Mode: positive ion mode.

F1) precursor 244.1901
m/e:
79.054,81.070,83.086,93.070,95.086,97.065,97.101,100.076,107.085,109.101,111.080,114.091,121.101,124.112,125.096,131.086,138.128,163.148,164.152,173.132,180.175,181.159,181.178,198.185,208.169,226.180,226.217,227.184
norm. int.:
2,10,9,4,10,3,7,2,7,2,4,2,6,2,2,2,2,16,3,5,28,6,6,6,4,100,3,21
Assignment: Likely formula C13H25NO3 ([M+H]+, ion C13H26NO3+). Class: Fatty Acyls. Confidence 0.97. Retention 7.3 min.
Candidates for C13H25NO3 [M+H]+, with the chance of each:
  13-amino-13-oxotridecanoic acid, NC(=O)CCCCCCCCCCCC(=O)O (in silico) (0.21)
  not listed (0.79)
Annotated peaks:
  226.180 C13H24NO2+ (loss of H2O)
  208.169 C13H22NO+ (loss of 2 H2O)
  198.185 C12H24NO+ (loss of CH2O2)
  181.159 C12H21O+ (loss of CH5NO2)
  180.175 C12H22N+ (loss of CH2O2 + H2O)
  173.132 C13H17+ (loss of H9NO3)
  163.148 C12H19+ (loss of CH7NO3)
  121.101 C9H13+ (loss of C4H13NO3)
  107.085 C8H11+ (loss of C5H15NO3)
  97.101 C7H13+ (loss of C6H13NO3)
  95.086 C7H11+ (loss of C6H15NO3)
  83.086 C6H11+ (loss of C7H15NO3)
  81.070 C6H9+ (loss of C7H17NO3)

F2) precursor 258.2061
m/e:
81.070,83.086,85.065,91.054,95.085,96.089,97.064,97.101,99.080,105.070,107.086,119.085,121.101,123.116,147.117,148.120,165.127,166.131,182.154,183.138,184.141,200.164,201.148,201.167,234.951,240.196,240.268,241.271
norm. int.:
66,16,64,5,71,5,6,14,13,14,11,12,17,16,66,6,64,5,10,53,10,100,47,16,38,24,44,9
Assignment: Best ion formula, uncertain: C14H28NO3+. Confidence 0.79. Retention 8.1 min.
Annotated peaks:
  240.196 C14H26NO2+ (loss of H2O)
  201.148 C11H21O3+ (loss of C3H7N)
  200.164 C11H22NO2+ (loss of C3H6O)
  183.138 C11H19O2+ (loss of C3H9NO)
  182.154 C11H20NO+ (loss of C3H8O2)
  165.127 C11H17O+ (loss of C3H11NO2)
  147.117 C11H15+ (loss of C3H13NO3)
  123.116 C9H15+ (loss of C5H13NO3)
  121.101 C9H13+ (loss of C5H15NO3)
  119.085 C9H11+ (loss of C5H17NO3)
  107.086 C8H11+ (loss of C6H17NO3)
  105.070 C8H9+ (loss of C6H19NO3)
  99.080 C6H11O+ (loss of C8H17NO2)
  97.101 C7H13+ (loss of C7H15NO3)
  97.064 C6H9O+ (loss of C8H19NO2)
  95.085 C7H11+ (loss of C7H17NO3)
  91.054 C7H7+ (loss of C7H21NO3)
  85.065 C5H9O+ (loss of C9H19NO2)
  83.086 C6H11+ (loss of C8H17NO3)
  81.070 C6H9+ (loss of C8H19NO3)

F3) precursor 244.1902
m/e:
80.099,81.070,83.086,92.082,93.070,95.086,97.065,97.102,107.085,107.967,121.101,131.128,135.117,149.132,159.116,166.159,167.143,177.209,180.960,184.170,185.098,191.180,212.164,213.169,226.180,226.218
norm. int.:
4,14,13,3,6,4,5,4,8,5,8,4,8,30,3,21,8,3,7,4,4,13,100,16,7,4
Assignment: Likely formula C13H25NO3 ([M+H]+, ion C13H26NO3+). Class: Fatty Acyls. Confidence 0.95. Retention 8.4 min.
Annotated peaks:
  226.180 C13H24NO2+ (loss of H2O)
  212.164 C12H22NO2+ (loss of CH4O)
  184.170 C11H22NO+ (loss of C2H4O2)
  167.143 C11H19O+ (loss of C2H7NO2)
  166.159 C11H20N+ (loss of C2H6O3)
  149.132 C11H17+ (loss of C2H9NO3)
  135.117 C10H15+ (loss of C3H11NO3)
  121.101 C9H13+ (loss of C4H13NO3)
  107.085 C8H11+ (loss of C5H15NO3)
  97.065 C6H9O+ (loss of C7H17NO2)
  95.086 C7H11+ (loss of C6H15NO3)
  93.070 C7H9+ (loss of C6H17NO3)
  83.086 C6H11+ (loss of C7H15NO3)
  81.070 C6H9+ (loss of C7H17NO3)

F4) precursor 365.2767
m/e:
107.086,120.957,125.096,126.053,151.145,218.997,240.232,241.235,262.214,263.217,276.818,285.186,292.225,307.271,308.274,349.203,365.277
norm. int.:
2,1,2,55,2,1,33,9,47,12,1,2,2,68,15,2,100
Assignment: Lauramidopropyl betaine, CCCCCCCCCCCC(=O)NCCC[N+](C)(C)CC(=O)[O-] or a close isomer (C19H38N2O3, [M+Na]+). Class: Carboxylic acids and derivatives. Confidence 0.92. Retention 8.5 min.
Candidates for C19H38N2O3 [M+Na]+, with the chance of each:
  Lauramidopropyl betaine, CCCCCCCCCCCC(=O)NCCC[N+](C)(C)CC(=O)[O-] (0.92)
  not listed (0.08)
Annotated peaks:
  365.277 C19H38N2NaO3+ precursor
  307.271 C17H36N2NaO+ (loss of C2H2O2)
  262.214 C15H29NNaO+ (loss of C4H9NO2)
  240.232 C15H30NO+ (loss of C4H8NNaO2)
  126.053 C4H9NNaO2+

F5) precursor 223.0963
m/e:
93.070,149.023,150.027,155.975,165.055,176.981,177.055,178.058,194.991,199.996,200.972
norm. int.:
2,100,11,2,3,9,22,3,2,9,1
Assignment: [M+H]+ of C12H14O4: Diethyl phthalate, CCOC(=O)c1ccccc1C(=O)OCC. Class: Benzene and substituted derivatives. Confidence 0.92. Retention 8.7 min.
Candidates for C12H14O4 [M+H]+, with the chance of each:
  Diethyl phthalate, CCOC(=O)c1ccccc1C(=O)OCC (0.92)
  not listed (0.08)
Annotated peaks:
  177.055 C10H9O3+ (loss of C2H6O)
  149.023 C8H5O3+ (loss of C4H10O)

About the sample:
Source given for the study: environmental samples
Instrument: Q Exactive
Preparation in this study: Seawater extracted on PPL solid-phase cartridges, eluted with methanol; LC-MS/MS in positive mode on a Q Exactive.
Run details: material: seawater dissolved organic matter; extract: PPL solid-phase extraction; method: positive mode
Dataset: Marine DOM Hawaii K-Bay Survey
